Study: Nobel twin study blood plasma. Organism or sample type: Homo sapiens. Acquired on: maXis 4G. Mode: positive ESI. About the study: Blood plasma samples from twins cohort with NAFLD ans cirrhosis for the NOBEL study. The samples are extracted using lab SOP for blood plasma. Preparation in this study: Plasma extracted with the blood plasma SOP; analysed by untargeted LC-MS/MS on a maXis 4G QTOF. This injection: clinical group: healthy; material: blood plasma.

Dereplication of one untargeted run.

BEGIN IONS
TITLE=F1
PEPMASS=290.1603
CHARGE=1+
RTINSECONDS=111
85.029 11 C4H5O2+
90.949 6
98.989 7
101.062 6
109.101 5 C8H13+
129.054 6 C6H9O3+
144.102 13 C7H14NO2+
146.997 6
148.934 8
156.008 6
158.053 5
159.942 4
160.001 4 C5H4O6+•
161.051 8
164.000 5
171.065 4 C8H11O4+
174.992 5
179.001 5
181.996 6
213.074 13
223.055 4
224.045 7
224.109 4
225.997 7
228.043 5
231.086 8 C10H15O6+ (loss of C3H9N)
243.060 4
247.839 5
249.012 4
261.056 5
262.026 4
267.153 6
271.079 6
287.124 8
288.138 4
290.163 100 precursor
END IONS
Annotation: acylcarnitine; CAR 6:1;O2; C13H23NO6; [M+H]+.

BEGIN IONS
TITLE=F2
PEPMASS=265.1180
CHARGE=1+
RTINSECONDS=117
84.045 12 C4H6NO+
84.959 6
91.055 20 C7H7+
100.971 6
101.063 9
102.058 9
109.093 7
111.989 7
113.966 6
116.066 7
121.988 6
125.992 7
128.992 6 C3HN2O4+
130.050 48 C5H8NO3+
131.052 8
131.974 12
132.105 7
135.117 6 C10H15+
136.079 19
146.058 28
147.077 7 C5H11N2O3+
148.063 12 C8H8N2O+•
159.012 6
159.092 10 C10H11N2+
175.088 7 C10H11N2O+ (loss of C3H6O3)
177.006 7
181.023 6
182.027 8
188.071 100 C11H10NO2+ (loss of C2H7NO2)
189.073 7
198.047 7
205.098 9 C11H13N2O2+ (loss of C2H4O2)
206.100 13
219.110 7
244.026 29
265.118 14 precursor
END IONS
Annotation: The ion is C13H17N2O4+. Confidence 0.93.

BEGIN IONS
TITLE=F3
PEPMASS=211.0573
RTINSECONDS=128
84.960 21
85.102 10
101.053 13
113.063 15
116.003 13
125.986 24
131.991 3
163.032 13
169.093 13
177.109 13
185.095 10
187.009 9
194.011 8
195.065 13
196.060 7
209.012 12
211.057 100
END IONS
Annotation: No confident match or formula.

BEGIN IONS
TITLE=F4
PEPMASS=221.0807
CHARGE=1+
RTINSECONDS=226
91.055 9
101.978 16
115.037 7
117.954 7
118.943 9
131.001 10
134.000 6
143.046 13
146.037 8
147.042 9
152.095 8
158.086 10
161.060 96 C10H9O2+ (loss of C2H4O2)
162.063 6
174.994 5
176.077 11
178.999 10
179.024 7
203.068 9
216.924 7
221.081 100 precursor
END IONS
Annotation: The ion is C12H13O4+. Confidence 0.97.

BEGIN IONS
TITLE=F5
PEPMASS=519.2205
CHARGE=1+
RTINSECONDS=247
172.118 4
174.021 3
177.020 5
199.022 42 C6H8NaO6+
201.159 6
203.073 3
257.185 6
260.203 3
279.099 4 C16H16NaO3+
286.190 5
340.342 4
340.686 4
343.130 5
343.190 78 C21H27O4+
344.150 4
344.194 18
353.073 4
377.155 5
437.202 3
475.178 3
517.271 4
519.219 100 precursor
END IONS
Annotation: The ion is C25H36NaO10+. Confidence 0.94.

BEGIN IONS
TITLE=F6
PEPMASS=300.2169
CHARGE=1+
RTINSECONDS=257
85.029 81 C4H5O2+
86.029 6
95.086 15 C7H11+
97.101 5 C7H13+
111.121 7
121.098 3
139.112 10 C9H15O+
144.101 5
155.073 3
162.109 4
167.095 3
170.069 5
171.067 9
197.127 3
211.124 6
212.125 3
225.101 6
229.125 3
238.123 5
241.144 34 C13H21O4+ (loss of C3H9N)
241.215 4
242.153 4
247.080 5
257.127 4
271.141 5
284.122 4
300.220 100 precursor
END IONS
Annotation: Level 3: CAR 9:1 | C16H29NO4 | [M+H]+. The chain is known only by its carbons and double bonds.

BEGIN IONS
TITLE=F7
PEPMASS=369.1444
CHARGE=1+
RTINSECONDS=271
79.053 3
106.065 36 C7H8N+
117.055 3 C5H9O3+
118.066 3 C8H8N+
120.079 18
121.087 2
128.048 2
129.988 2
130.064 9
131.048 2
131.068 5
132.082 3
143.094 2
145.086 2 C7H13O3+
154.065 2 C11H8N+
157.065 4 C11H9O+
158.060 8 C10H8NO+
159.063 3
166.087 5 C9H12NO2+
176.072 8
181.098 2
200.070 24 C12H10NO2+
201.078 2
208.110 9 C12H16O3+•
210.962 2
221.084 2
222.077 2
246.074 3
254.114 7
255.817 2
305.129 4 C19H17N2O2+ (loss of CH2O2 + H2O)
309.119 3
323.141 12
351.134 8 C20H19N2O4+ (loss of H2O)
352.137 3
369.145 100 precursor
END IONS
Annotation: Ion C20H21N2O5+, likely [M+H]+ of C20H20N2O5; structure open. Class: Carboxylic acids and derivatives. Confidence 0.95.
Candidates for C20H20N2O5 [M+H]+, with the chance of each: 13% O=C(O)CC(N=Cc1ccccc1)C(=O)NC(Cc1ccccc1)C(=O)O (in silico) | 5% O=C(O)CC1NC(c2ccccc2)N(C(Cc2ccccc2)C(=O)O)C1=O (in silico) | 82% none of these

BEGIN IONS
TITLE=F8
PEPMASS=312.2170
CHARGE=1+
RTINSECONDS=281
81.068 2
83.049 2 C5H7O+
85.029 31 C4H5O2+
91.054 3 C7H7+
97.062 2
103.039 3 C4H7O3+
109.031 2
111.079 2
125.098 2
133.102 5
143.097 3
144.107 3
144.960 3
146.059 2
151.111 5 C10H15O+
156.107 2
161.828 2
182.077 3
187.834 2
199.071 2
202.108 2 C9H16NO4+
211.091 2
216.952 2
227.748 4
239.152 2
243.145 3
253.140 11
254.149 5
255.115 4
261.041 2
267.158 2 C15H23O4+ (loss of C2H7N)
277.141 2
279.119 3
288.164 2
310.199 3
312.219 100 precursor
END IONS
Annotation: The ion is C17H30NO4+. Class: Fatty Acyls. Confidence 0.99.

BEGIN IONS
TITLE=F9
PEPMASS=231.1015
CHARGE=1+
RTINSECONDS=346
170.072 8
185.096 100 C13H13O+ (loss of CH2O2)
186.100 15
231.102 18 precursor
END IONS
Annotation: Ion C14H15O3+, likely [M+H]+ of C14H14O3; structure open. Class: Naphthalenes. Confidence 0.98.

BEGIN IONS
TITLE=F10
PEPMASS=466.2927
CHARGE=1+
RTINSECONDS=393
86.096 11 C5H12N+
104.108 51
105.063 10
113.023 14 C5H5O3+
121.104 8
131.038 15
133.087 9 C6H13O3+
135.123 9
149.131 9
161.131 11
163.078 13
163.142 8
177.159 8
184.073 72 C5H15NO4P+
187.146 17
191.107 17 C12H15O2+
199.150 11
215.176 28
219.123 8
227.146 8
271.239 19
272.239 13
280.699 11
284.995 8
286.253 8 C20H32N+
287.202 13 C19H27O2+
311.305 8
335.009 9
349.154 12
362.010 14
363.148 11
365.151 9
417.122 8
431.082 8
448.277 26
466.294 100 precursor
END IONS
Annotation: Level 3: LPC 14:1 | C22H44NO7P | [M+H]+. The chain is known only by its carbons and double bonds.

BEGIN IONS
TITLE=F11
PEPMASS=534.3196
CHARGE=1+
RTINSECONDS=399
86.096 7 C5H12N+
95.012 8 C5H3O2+
104.104 18
105.092 7
105.110 11
117.070 6 C9H9+
124.083 8
124.996 6
131.945 8
137.119 7
156.016 9
179.110 7
184.073 100 C5H15NO4P+
206.086 7
214.168 6
226.280 9
238.928 8
240.101 6
299.159 7
310.165 8 C16H24NO5+
311.011 6
321.191 8
357.061 8
393.973 6
444.006 6
449.056 7
449.257 7
469.064 7
476.231 12
477.221 7
495.220 8
516.315 9
517.299 12
518.331 13
532.268 6
534.319 90 precursor
END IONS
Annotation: The ion is C26H49NO8P+. Class: Glycerophospholipids. Confidence 0.99.

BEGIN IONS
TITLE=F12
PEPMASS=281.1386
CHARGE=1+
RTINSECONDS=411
83.048 8
85.030 18
95.082 10
107.085 28 C8H11+
111.051 10
117.067 10
123.866 8
135.080 100 C9H11O+
136.083 8
146.076 6
201.052 5
203.121 9
205.159 8
221.117 6 C13H17O3+ (loss of C2H4O2)
279.234 9
END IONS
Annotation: The ion is C15H21O5+. Confidence 0.93.

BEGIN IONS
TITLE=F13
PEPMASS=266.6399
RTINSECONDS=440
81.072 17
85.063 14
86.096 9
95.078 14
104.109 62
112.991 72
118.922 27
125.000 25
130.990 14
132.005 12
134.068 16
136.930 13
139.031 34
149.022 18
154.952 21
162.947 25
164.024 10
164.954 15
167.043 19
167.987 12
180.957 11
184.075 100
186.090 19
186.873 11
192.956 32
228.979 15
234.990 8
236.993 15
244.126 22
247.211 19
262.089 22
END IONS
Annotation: No confident match or formula.

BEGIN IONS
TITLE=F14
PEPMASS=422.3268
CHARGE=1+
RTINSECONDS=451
81.070 2 C6H9+
82.036 2
85.029 14 C4H5O2+
95.087 2
97.011 2
109.100 2 C8H13+
115.114 5
116.114 1
117.092 2 C6H13O2+
118.920 2
121.061 2
123.117 3 C9H15+
137.100 1
144.101 3 C7H14NO2+
147.116 2
154.938 2
173.151 6
174.154 2
177.104 3
185.087 2
193.115 2
199.146 2
201.160 1
231.101 2 C14H15O3+
246.135 2
253.271 2
271.113 1
361.011 2
361.165 2
363.252 2
379.211 2
417.246 1
420.291 1
420.755 2
420.811 2
422.327 100 precursor
END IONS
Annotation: acylcarnitine; CAR 18:3; C25H43NO4; [M+H]+. Double-bond position and branching are not determined.

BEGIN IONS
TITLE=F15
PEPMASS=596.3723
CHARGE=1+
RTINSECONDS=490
86.097 4 C5H12N+
104.109 56
105.110 4
109.102 5 C8H13+
117.089 4
125.003 11
136.923 4
142.025 5
151.923 5
155.017 11
184.072 71 C9H12O4+•
198.964 8
239.121 4
248.109 4
261.088 4 C11H18O5P+
301.153 6
322.227 4
327.142 4
339.290 41 C21H39O3+
340.287 5
398.207 4
438.349 4
475.216 4
488.816 6
496.249 4
497.339 4 C28H50O5P+ (loss of C4H5NO2)
524.377 5
540.323 4
543.314 4
560.267 4
560.817 8
578.359 12 C32H53NO6P+ (loss of H2O)
579.378 8
594.287 4
594.354 7
596.374 100 precursor
END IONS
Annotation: Ion C32H55NO7P+, likely [M+H]+ of C32H54NO7P; structure open. Class: Glycerophospholipids. Confidence 0.92.

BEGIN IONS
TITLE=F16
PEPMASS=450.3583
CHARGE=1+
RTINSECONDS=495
81.070 8 C6H9+
85.027 22
98.989 2
109.098 4
123.117 8 C9H15+
136.935 2
144.102 2 C7H14NO2+
145.103 2
147.156 3
149.129 2
157.066 2 C11H9O+
165.164 4 C12H21+
181.093 3
185.130 2
213.081 2
214.978 4
258.104 2
260.175 3
277.111 3
277.178 2
277.198 2
278.125 2
279.152 2
281.024 2
337.272 7
391.287 3
392.290 3
392.887 2
418.693 2
430.199 3
430.716 3
435.185 2
435.701 2
445.715 2
448.341 4
450.358 100 precursor
END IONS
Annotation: Fragments are those of a acylcarnitine. Mass fits CAR 20:3, C27H47NO4, as [M+H]+. The chain is known only by its carbons and double bonds.

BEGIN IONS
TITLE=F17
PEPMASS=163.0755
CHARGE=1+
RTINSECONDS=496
105.034 83 C7H5O+ (loss of C3H6O)
114.961 9
117.957 12
163.074 100 precursor
END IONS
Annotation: Ion C10H11O2+, likely [M+H]+ of C10H10O2; structure open. Confidence 0.90.
Candidates for C10H10O2 [M+H]+, with the chance of each: 34% Allyl benzoate, C=CCOC(=O)c1ccccc1 | 11% Benzoylacetone, CC(=O)CC(=O)c1ccccc1 | 5% 1-(7-methoxycyclohepta-1,3,4,6-tetraen-1-yl)ethanone, COC1=CC=C=CC=C1C(C)=O | 50% none of these

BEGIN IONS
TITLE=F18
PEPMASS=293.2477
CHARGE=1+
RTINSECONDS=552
81.035 6
81.068 41
82.073 12
83.086 7 C6H11+
95.086 54 C7H11+
97.101 11 C7H13+
109.101 58 C8H13+
117.070 10 C9H9+
121.102 9 C9H13+
123.120 32
124.119 8
131.086 15 C10H11+
133.064 6 C9H9O+
135.117 8 C10H15+
137.135 21
143.111 6
145.098 7
147.118 14
149.133 18 C11H17+
163.154 12
165.157 6
177.127 21 C12H17O+
177.163 9 C13H21+
179.143 15 C12H19O+
195.143 8
195.170 11
209.156 7
215.116 6
216.106 7
219.211 10 C16H27+ (loss of C3H6O2)
233.226 8 C17H29+ (loss of C2H4O2)
243.212 6
261.222 8 C18H29O+ (loss of CH4O)
262.190 7
263.161 6
293.247 100 precursor
END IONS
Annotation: The ion is C19H33O2+. Confidence 1.00.
